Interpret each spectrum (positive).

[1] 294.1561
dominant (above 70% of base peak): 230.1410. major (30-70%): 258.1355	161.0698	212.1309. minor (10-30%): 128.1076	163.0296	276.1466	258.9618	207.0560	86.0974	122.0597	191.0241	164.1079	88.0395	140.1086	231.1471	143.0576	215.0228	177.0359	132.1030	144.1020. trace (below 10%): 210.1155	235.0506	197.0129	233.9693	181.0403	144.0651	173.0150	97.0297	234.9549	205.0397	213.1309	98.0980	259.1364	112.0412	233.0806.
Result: Ion C12H24NO7+, likely [M+H]+ of C12H23NO7; structure open. (p = 0.91). Elutes at 0.4 min.
Fragment ions: m/z 86.0974 C5H12N+; m/z 88.0395 C3H6NO2+; m/z 97.0297 C5H5O2+ (loss of C7H19NO5); m/z 98.0980 C6H12N+ (loss of C6H12O7); m/z 112.0412 C5H6NO2+ (loss of C7H18O5); m/z 122.0597 C7H8NO+ (loss of C5H16O6); m/z 128.1076 C7H14NO+ (loss of C5H10O6); m/z 132.1030 C6H14NO2+ (loss of C6H10O5); m/z 140.1086 C8H14NO+ (loss of C4H10O6); m/z 144.0651 C6H10NO3+ (loss of C6H14O4); m/z 144.1020 C7H14NO2+ (loss of C5H10O5); m/z 164.1079 C10H14NO+ (loss of C2H10O6); m/z 212.1309 C11H18NO3+ (loss of CH6O4); m/z 230.1410 C11H20NO4+ (loss of CH2O2 + H2O); m/z 258.1355 C12H20NO5+ (loss of 2 H2O); m/z 276.1466 C12H22NO6+ (loss of H2O)

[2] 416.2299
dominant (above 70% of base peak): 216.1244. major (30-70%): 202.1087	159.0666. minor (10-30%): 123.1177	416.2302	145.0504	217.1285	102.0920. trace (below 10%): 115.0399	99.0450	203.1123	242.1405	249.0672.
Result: Ion C20H34NO8+, likely [M+H]+ of C20H33NO8; structure open. (p = 0.97). Elutes at 2.9 min.
Fragment ions: m/z 99.0450 C5H7O2+; m/z 102.0920 C5H12NO+; m/z 115.0399 C5H7O3+; m/z 123.1177 C9H15+; m/z 145.0504 C6H9O4+; m/z 159.0666 C7H11O4+; m/z 202.1087 C9H16NO4+; m/z 216.1244 C10H18NO4+; m/z 242.1405 C12H20NO4+ (loss of C8H14O4); m/z 416.2302 C20H34NO8+ (precursor)
Structure candidates for C20H33NO8 [M+H]+, most likely first: COC(=O)CCC(=O)OCCN1C(C)(C)CC(OC(=O)CCC(=O)O)CC1(C)C (in silico) (17%); other (83%)

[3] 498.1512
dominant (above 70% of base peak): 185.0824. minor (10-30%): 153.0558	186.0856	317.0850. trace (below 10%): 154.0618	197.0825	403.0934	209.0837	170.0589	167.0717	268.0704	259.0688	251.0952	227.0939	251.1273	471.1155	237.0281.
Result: Unassigned. Elutes at 2.5 min.

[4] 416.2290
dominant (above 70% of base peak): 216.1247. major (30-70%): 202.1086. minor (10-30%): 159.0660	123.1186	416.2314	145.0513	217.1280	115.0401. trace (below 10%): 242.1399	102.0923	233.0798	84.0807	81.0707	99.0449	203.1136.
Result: Ion C20H34NO8+, likely [M+H]+ of C20H33NO8; structure open. (p = 0.97). Elutes at 2.9 min.
Fragment ions: m/z 81.0707 C6H9+; m/z 84.0807 C5H10N+; m/z 99.0449 C5H7O2+; m/z 102.0923 C5H12NO+; m/z 115.0401 C5H7O3+; m/z 123.1186 C9H15+; m/z 145.0513 C6H9O4+; m/z 159.0660 C7H11O4+; m/z 202.1086 C9H16NO4+; m/z 216.1247 C10H18NO4+; m/z 242.1399 C12H20NO4+ (loss of C8H14O4); m/z 416.2314 C20H34NO8+ (precursor)
Structure candidates for C20H33NO8 [M+H]+, most likely first: COC(=O)CCC(=O)OCCN1C(C)(C)CC(OC(=O)CCC(=O)O)CC1(C)C (in silico) (17%); other (83%)

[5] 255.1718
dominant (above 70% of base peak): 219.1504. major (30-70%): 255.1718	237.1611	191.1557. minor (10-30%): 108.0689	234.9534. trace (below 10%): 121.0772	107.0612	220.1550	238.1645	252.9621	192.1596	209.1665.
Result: The ion is C13H23N2O3+. (p = 0.98). Elutes at 2.5 min.
Fragment ions: m/z 107.0612 C6H7N2+ (loss of C7H16O3); m/z 121.0772 C7H9N2+ (loss of C6H14O3); m/z 191.1557 C12H19N2+ (loss of CH2O2 + H2O); m/z 209.1665 C12H21N2O+ (loss of CH2O2); m/z 219.1504 C13H19N2O+ (loss of 2 H2O); m/z 237.1611 C13H21N2O2+ (loss of H2O); m/z 255.1718 C13H23N2O3+ (precursor)
Structure candidates for C13H22N2O3 [M+H]+, most likely first: O=C(O)CCCCCCCCC(O)c1cnc[nH]1 (in silico) (11%); other (89%)

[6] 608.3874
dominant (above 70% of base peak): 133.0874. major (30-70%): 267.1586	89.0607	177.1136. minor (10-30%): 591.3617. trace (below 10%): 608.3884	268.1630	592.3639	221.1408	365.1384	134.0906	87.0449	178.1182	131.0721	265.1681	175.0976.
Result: C26H54O14, [M+NH4]+: HO-PEG13-OH or an isomer (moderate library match). OCCOCCOCCOCCOCCOCCOCCOCCOCCOCCOCCOCCOCCO. Elutes at 3.4 min.
Fragment ions: m/z 87.0449 C4H7O2+; m/z 89.0607 C4H9O2+; m/z 133.0874 C6H13O3+; m/z 177.1136 C8H17O4+; m/z 221.1408 C10H21O5+; m/z 608.3884 C26H58NO14+ (precursor)

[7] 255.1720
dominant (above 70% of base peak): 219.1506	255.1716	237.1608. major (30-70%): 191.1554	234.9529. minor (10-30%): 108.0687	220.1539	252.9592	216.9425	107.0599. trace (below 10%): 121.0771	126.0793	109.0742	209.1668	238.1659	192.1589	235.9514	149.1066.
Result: Ion C13H23N2O3+, likely [M+H]+ of C13H22N2O3; structure open. Likely class: Hydroxy acids and derivatives. (p = 0.98). Elutes at 2.4 min.
Fragment ions: m/z 107.0599 C6H7N2+ (loss of C7H16O3); m/z 121.0771 C7H9N2+ (loss of C6H14O3); m/z 149.1066 C9H13N2+ (loss of C4H10O3); m/z 191.1554 C12H19N2+ (loss of CH2O2 + H2O); m/z 209.1668 C12H21N2O+ (loss of CH2O2); m/z 219.1506 C13H19N2O+ (loss of 2 H2O); m/z 237.1608 C13H21N2O2+ (loss of H2O); m/z 255.1716 C13H23N2O3+ (precursor)

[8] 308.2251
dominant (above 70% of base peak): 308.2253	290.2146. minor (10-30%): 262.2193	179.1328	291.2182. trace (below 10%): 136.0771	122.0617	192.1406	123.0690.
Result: Ion C18H30NO3+, likely [M+H]+ of C18H29NO3; structure open. Likely class: Pyridines and derivatives. (p = 1.00). Elutes at 4.2 min.
Fragment ions: m/z 122.0617 C7H8NO+ (loss of C11H22O2); m/z 136.0771 C8H10NO+ (loss of C10H20O2); m/z 192.1406 C12H18NO+ (loss of C6H12O2); m/z 262.2193 C17H28NO+ (loss of CH2O2); m/z 290.2146 C18H28NO2+ (loss of H2O); m/z 308.2253 C18H30NO3+ (precursor)

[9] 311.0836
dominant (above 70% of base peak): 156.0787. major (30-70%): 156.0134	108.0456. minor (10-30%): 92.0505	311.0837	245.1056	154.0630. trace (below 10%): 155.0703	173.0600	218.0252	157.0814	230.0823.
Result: The ion is C12H15N4O4S+. Likely class: Benzene and substituted derivatives. (p = 1.00). Elutes at 3.9 min.
Fragment ions: m/z 92.0505 C6H6N+; m/z 108.0456 C6H6NO+; m/z 155.0703 C8H11O3+ (loss of C4H4N4OS); m/z 156.0134 C6H6NO2S+ (loss of C6H9N3O2); m/z 245.1056 C12H13N4O2+ (loss of H2O2S); m/z 311.0837 C12H15N4O4S+ (precursor)

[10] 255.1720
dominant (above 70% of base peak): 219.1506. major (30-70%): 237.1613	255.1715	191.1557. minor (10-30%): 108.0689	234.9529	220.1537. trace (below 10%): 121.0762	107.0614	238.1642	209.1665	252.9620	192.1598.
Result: The ion is C13H23N2O3+. (p = 0.98). Elutes at 2.5 min.
Fragment ions: m/z 107.0614 C6H7N2+ (loss of C7H16O3); m/z 121.0762 C7H9N2+ (loss of C6H14O3); m/z 191.1557 C12H19N2+ (loss of CH2O2 + H2O); m/z 209.1665 C12H21N2O+ (loss of CH2O2); m/z 219.1506 C13H19N2O+ (loss of 2 H2O); m/z 237.1613 C13H21N2O2+ (loss of H2O); m/z 255.1715 C13H23N2O3+ (precursor)
Structure candidates for C13H22N2O3 [M+H]+, most likely first: O=C(O)CCCCCCCCC(O)c1cnc[nH]1 (in silico) (11%); other (89%)

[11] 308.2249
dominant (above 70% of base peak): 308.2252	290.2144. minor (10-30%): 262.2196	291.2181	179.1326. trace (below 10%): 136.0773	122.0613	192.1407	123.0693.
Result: Ion C18H30NO3+, likely [M+H]+ of C18H29NO3; structure open. Likely class: Pyridines and derivatives. (p = 1.00). Elutes at 4.2 min.
Fragment ions: m/z 122.0613 C7H8NO+ (loss of C11H22O2); m/z 136.0773 C8H10NO+ (loss of C10H20O2); m/z 192.1407 C12H18NO+ (loss of C6H12O2); m/z 262.2196 C17H28NO+ (loss of CH2O2); m/z 290.2144 C18H28NO2+ (loss of H2O); m/z 308.2252 C18H30NO3+ (precursor)

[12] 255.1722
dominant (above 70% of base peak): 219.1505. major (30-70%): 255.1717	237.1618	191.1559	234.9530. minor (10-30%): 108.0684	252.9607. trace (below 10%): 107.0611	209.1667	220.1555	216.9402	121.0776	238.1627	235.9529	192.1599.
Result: Ion C13H23N2O3+, likely [M+H]+ of C13H22N2O3; structure open. Likely class: Hydroxy acids and derivatives. (p = 0.98). Elutes at 2.4 min.
Fragment ions: m/z 107.0611 C6H7N2+ (loss of C7H16O3); m/z 121.0776 C7H9N2+ (loss of C6H14O3); m/z 191.1559 C12H19N2+ (loss of CH2O2 + H2O); m/z 209.1667 C12H21N2O+ (loss of CH2O2); m/z 219.1505 C13H19N2O+ (loss of 2 H2O); m/z 237.1618 C13H21N2O2+ (loss of H2O); m/z 255.1717 C13H23N2O3+ (precursor)

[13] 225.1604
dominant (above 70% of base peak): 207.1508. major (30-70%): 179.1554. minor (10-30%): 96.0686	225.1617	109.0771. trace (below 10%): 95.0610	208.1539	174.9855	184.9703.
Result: Ion C12H21N2O2+, likely [M+H]+ of C12H20N2O2; structure open. (p = 0.94). Elutes at 2.7 min.
Fragment ions: m/z 95.0610 C5H7N2+ (loss of C7H14O2); m/z 109.0771 C6H9N2+ (loss of C6H12O2); m/z 179.1554 C11H19N2+ (loss of CH2O2); m/z 207.1508 C12H19N2O+ (loss of H2O); m/z 225.1617 C12H21N2O2+ (precursor)
Structure candidates for C12H20N2O2 [M+H]+, most likely first: 8-(1-methylimidazol-2-yl)octanoic acid, Cn1ccnc1CCCCCCCC(=O)O (15%); other (85%)

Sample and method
Sample origin: Homo sapiens
Instrument: impact
Study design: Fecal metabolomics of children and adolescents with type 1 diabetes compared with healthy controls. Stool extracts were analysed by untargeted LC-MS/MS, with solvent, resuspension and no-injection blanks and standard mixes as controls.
Extract: methanol-water (1:1)
Material: feces
Clinical group: type 1 diabetes
Method: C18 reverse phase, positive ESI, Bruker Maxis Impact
Project: SEED Grants - - Fecal
